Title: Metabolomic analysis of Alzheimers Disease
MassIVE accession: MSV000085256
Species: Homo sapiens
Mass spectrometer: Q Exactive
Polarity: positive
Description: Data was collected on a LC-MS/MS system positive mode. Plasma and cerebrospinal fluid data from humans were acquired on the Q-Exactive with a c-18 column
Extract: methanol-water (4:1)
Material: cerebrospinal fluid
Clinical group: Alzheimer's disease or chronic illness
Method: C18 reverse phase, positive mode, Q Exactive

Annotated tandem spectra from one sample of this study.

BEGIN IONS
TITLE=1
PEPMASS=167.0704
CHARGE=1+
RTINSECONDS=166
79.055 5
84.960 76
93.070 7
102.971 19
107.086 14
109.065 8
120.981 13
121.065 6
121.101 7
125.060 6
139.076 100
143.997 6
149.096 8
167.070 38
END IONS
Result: The ion is C9H11O3+. (p = 0.99).
Peak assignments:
- m/z 79.055 C6H7+ loss of C3H4O3
- m/z 93.070 C7H9+ loss of C2H2O3
- m/z 109.065 C7H9O+ loss of C2H2O2
- m/z 121.065 C8H9O+ loss of CH2O2
- m/z 125.060 C7H9O2+ loss of C2H2O
- m/z 139.076 C8H11O2+ loss of CO
- m/z 167.070 precursor

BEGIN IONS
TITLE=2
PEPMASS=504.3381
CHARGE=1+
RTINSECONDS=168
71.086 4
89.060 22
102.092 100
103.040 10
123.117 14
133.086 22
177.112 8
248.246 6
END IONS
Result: The ion is C22H50NO11+. Likely class: Organooxygen compounds. (p = 0.95).
Peak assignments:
- m/z 71.086 C5H11+
- m/z 89.060 C4H9O2+
- m/z 103.040 C4H7O3+
- m/z 133.086 C6H13O3+
- m/z 177.112 C8H17O4+

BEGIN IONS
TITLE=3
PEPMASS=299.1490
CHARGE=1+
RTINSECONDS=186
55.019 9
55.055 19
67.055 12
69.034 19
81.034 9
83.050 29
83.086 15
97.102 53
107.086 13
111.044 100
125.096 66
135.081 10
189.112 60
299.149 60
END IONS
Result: The ion is C15H23O6+. (p = 0.96).
Peak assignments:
- m/z 55.019 C3H3O+
- m/z 55.055 C4H7+
- m/z 67.055 C5H7+
- m/z 69.034 C4H5O+
- m/z 81.034 C5H5O+
- m/z 83.050 C5H7O+
- m/z 83.086 C6H11+
- m/z 97.102 C7H13+
- m/z 107.086 C8H11+
- m/z 111.044 C6H7O2+
- m/z 125.096 C8H13O+
- m/z 135.081 C9H11O+
- m/z 189.112 C9H17O4+
- m/z 299.149 precursor

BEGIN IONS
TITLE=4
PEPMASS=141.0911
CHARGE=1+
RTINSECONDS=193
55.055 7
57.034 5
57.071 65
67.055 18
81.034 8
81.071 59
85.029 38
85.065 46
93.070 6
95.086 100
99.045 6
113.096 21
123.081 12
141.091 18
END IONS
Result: The ion is C8H13O2+. (p = 1.00).
Ranked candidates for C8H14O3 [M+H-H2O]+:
- 4-keto-n-caprylic acid, CCCCC(=O)CCC(=O)O: 0.32
- not listed: 0.68
Peak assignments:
- m/z 55.055 C4H7+ loss of C4H6O2
- m/z 57.034 C3H5O+ loss of C5H8O
- m/z 57.071 C4H9+ loss of C4H4O2
- m/z 67.055 C5H7+ loss of C3H6O2
- m/z 81.034 C5H5O+ loss of C3H8O
- m/z 81.071 C6H9+ loss of C2H4O2
- m/z 85.029 C4H5O2+ loss of C4H8
- m/z 85.065 C5H9O+ loss of C3H4O
- m/z 93.070 C7H9+ loss of CH4O2
- m/z 95.086 C7H11+ loss of CH2O2
- m/z 99.045 C5H7O2+ loss of C3H6
- m/z 113.096 C7H13O+ loss of CO
- m/z 123.081 C8H11O+ loss of H2O
- m/z 141.091 precursor

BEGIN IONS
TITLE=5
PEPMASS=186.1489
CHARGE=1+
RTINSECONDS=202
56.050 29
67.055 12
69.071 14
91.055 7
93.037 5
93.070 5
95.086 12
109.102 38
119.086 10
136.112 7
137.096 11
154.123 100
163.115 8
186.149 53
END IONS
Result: C10H20NO2+; most likely C10H19NO2 as [M+H]+. No structure assigned. (p = 0.92).
Ranked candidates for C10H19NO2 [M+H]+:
- methyl 2-[1-(aminomethyl)cyclohexyl]acetate, COC(=O)CC1(CN)CCCCC1: 0.50
- not listed: 0.50
Peak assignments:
- m/z 56.050 C3H6N+
- m/z 67.055 C5H7+
- m/z 69.071 C5H9+
- m/z 91.055 C7H7+ loss of C3H13NO2
- m/z 93.070 C7H9+ loss of C3H11NO2
- m/z 95.086 C7H11+ loss of C3H9NO2
- m/z 109.102 C8H13+ loss of C2H7NO2
- m/z 119.086 C9H11+ loss of CH9NO2
- m/z 136.112 C9H14N+ loss of CH6O2
- m/z 137.096 C9H13O+ loss of CH7NO
- m/z 154.123 C9H16NO+ loss of CH4O
- m/z 186.149 precursor

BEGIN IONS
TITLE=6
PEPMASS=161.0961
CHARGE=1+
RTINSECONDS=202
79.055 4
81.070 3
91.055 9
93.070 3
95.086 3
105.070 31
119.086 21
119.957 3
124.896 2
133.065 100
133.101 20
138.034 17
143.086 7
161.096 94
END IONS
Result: The ion is C11H13O+. (p = 1.00).
Peak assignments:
- m/z 91.055 C7H7+ loss of C4H6O
- m/z 105.070 C8H9+ loss of C3H4O
- m/z 119.086 C9H11+ loss of C2H2O
- m/z 133.065 C9H9O+ loss of C2H4
- m/z 133.101 C10H13+ loss of CO
- m/z 143.086 C11H11+ loss of H2O
- m/z 161.096 precursor

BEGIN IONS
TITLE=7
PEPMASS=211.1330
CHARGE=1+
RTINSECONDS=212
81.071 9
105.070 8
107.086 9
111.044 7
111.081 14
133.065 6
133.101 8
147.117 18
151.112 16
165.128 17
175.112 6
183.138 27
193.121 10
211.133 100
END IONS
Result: The ion is C12H19O3+. (p = 1.00).
Peak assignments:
- m/z 81.071 C6H9+
- m/z 105.070 C8H9+
- m/z 107.086 C8H11+
- m/z 111.044 C6H7O2+
- m/z 111.081 C7H11O+
- m/z 133.065 C9H9O+ loss of C3H10O2
- m/z 133.101 C10H13+ loss of C2H6O3
- m/z 147.117 C11H15+ loss of CH2O2 + H2O
- m/z 151.112 C10H15O+ loss of C2H4O2
- m/z 165.128 C11H17O+ loss of CH2O2
- m/z 175.112 C12H15O+ loss of 2 H2O
- m/z 183.138 C11H19O2+ loss of CO
- m/z 211.133 precursor

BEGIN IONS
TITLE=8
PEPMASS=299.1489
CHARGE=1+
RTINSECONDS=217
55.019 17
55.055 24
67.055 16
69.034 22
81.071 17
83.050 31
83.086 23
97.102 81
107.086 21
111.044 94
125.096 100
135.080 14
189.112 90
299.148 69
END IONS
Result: The ion is C15H23O6+. (p = 0.96).
Peak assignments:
- m/z 55.019 C3H3O+
- m/z 55.055 C4H7+
- m/z 67.055 C5H7+
- m/z 69.034 C4H5O+
- m/z 81.071 C6H9+
- m/z 83.050 C5H7O+
- m/z 83.086 C6H11+
- m/z 97.102 C7H13+
- m/z 107.086 C8H11+
- m/z 111.044 C6H7O2+
- m/z 125.096 C8H13O+
- m/z 135.080 C9H11O+
- m/z 189.112 C9H17O4+
- m/z 299.148 precursor
